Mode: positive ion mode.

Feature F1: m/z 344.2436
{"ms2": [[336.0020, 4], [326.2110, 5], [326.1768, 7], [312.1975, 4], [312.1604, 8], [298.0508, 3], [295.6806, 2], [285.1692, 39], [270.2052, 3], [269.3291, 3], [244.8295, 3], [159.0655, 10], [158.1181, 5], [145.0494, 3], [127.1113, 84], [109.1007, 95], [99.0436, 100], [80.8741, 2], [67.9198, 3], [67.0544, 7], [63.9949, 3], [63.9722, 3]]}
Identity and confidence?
Fragments: 109.1007 C8H13+, 99.0436 C5H7O2+. Ion formula C18H34NO5+; adduct and structure open. Retention 410 s.

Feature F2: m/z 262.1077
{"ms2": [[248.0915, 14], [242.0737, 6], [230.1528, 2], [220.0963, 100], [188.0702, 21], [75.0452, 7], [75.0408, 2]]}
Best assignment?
Assigned ions: 220.0963 C12H14NO3+, 188.0702 C11H10NO2+. Ion formula C14H16NO4+; adduct and structure open. Retention 410 s.

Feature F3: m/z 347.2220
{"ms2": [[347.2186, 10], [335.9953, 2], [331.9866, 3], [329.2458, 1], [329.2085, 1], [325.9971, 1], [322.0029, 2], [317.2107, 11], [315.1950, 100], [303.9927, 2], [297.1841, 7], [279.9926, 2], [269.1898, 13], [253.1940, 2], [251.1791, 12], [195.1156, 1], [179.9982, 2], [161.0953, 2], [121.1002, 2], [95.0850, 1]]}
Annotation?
Fragment formulas: 317.2107 C20H29O3+, 315.1950 C20H27O3+, 297.1841 C20H25O2+, 269.1898 C19H25O+, 251.1791 C19H23+. Ion C21H31O4+, likely [M+H]+ of C21H30O4; structure open. Retention 506 s.
Ranked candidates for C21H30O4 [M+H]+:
C=C1C(=O)C23CCC4C(C)(C(=O)OC)CCCC4(C)C2CCC1(O)C3 (0.14)
C=C1C(=O)C23CCC1CC2C12CCCC(C)(COC1OC)C2CC3O (0.13)
C=C1C(=O)C23CCC4C(C)(C(=O)O)CCCC4(C)C2CCC1(OC)C3 (in silico) (0.06)
none of these (0.67)

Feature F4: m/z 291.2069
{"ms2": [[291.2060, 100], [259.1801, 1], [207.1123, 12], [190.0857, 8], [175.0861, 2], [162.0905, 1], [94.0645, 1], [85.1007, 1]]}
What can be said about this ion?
Ion C17H27N2O2+, likely [M+H]+ of C17H26N2O2; structure open. Retention 400 s.

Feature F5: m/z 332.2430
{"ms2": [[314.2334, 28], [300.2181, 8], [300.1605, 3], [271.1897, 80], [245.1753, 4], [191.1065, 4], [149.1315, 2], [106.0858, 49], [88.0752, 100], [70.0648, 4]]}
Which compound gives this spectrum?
Peaks explained: 271.1897 C15H27O4+, 106.0858 C4H12NO2+, 88.0752 C4H10NO+, 70.0648 C4H8N+. Ion C17H34NO5+, likely [M+H]+ of C17H33NO5; structure open. Retention 406 s.
Ranked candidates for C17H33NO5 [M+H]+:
O=C(O)CCCCCCCCCCCC(=O)OCCNCCO (in silico) (0.21)
none of these (0.79)

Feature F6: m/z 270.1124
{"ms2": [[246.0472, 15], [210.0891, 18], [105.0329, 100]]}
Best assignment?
Ion formula C16H16NO3+; adduct and structure open. Retention 486 s.

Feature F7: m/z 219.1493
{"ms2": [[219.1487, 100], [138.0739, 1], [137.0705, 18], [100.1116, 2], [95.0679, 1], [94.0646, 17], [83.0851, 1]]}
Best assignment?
Peaks explained: 137.0705 C7H9N2O+, 100.1116 C6H14N+, 94.0646 C6H8N+, 83.0851 C6H11+. Ion formula C13H19N2O+; adduct and structure open. Retention 435 s.

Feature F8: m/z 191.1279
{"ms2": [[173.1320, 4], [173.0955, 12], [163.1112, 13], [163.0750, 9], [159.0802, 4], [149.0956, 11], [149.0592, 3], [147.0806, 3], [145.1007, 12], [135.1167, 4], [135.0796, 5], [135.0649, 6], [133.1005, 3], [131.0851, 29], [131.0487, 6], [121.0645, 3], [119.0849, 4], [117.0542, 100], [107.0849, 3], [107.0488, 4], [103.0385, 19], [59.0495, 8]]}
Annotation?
Ion formula C9H19O4+; adduct and structure open. Another ion of the same compound would help confirm this. Retention 369 s.

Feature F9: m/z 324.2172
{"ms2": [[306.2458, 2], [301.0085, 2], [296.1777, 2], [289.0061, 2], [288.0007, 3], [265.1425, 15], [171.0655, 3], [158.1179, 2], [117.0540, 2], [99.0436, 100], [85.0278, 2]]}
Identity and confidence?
Assigned ions: 265.1425 C15H21O4+, 99.0436 C5H7O2+. Ion formula C18H30NO4+; adduct and structure open. Retention 415 s.

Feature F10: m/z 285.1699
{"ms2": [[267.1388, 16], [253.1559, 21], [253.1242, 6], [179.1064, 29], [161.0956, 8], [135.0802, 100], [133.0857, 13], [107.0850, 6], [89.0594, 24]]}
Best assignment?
Fragment formulas: 179.1064 C11H15O2+, 135.0802 C9H11O+, 89.0594 C4H9O2+. Ion C15H25O5+, likely [M+H]+ of C15H24O5; structure open. Retention 374 s.
Ranked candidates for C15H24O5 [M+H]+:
CC1=CC2OCCOCCOCCOCCOC2C=C1 (0.14)
2-[2-[2-[2-(3-methylphenoxy)ethoxy]ethoxy]ethoxy]ethanol, Cc1cccc(OCCOCCOCCOCCO)c1 (0.11)
2-[2-[2-[2-(4-methylphenoxy)ethoxy]ethoxy]ethoxy]ethanol, Cc1ccc(OCCOCCOCCOCCO)cc1 (0.11)
none of these (0.64)

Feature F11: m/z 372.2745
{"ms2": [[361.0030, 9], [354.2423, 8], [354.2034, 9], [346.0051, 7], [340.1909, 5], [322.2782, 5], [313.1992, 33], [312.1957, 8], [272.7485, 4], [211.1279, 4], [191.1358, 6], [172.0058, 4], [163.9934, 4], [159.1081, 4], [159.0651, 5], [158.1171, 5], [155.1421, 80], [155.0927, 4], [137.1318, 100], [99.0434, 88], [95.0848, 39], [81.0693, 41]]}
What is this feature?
Fragments: 155.1421 C10H19O+, 137.1318 C10H17+, 99.0434 C5H7O2+, 81.0693 C6H9+. Ion formula C20H38NO5+; adduct and structure open. Retention 488 s.

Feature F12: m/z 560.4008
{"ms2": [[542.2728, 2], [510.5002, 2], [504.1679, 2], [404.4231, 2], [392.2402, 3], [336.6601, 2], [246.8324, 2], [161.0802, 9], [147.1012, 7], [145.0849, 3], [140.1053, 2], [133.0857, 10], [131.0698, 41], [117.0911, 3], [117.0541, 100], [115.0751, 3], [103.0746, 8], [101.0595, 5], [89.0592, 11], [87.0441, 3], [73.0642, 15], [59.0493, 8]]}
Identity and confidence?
Fragment formulas: 131.0698 C6H11O3+, 117.0541 C5H9O3+, 73.0642 C4H9O+. Ion C26H58NO11+, likely [M+NH4]+ of C26H54O11; structure open. Retention 365 s.

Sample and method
Source given for the study: environmental samples
Mass spectrometer: LTQ Orbitrap Elite
Sample: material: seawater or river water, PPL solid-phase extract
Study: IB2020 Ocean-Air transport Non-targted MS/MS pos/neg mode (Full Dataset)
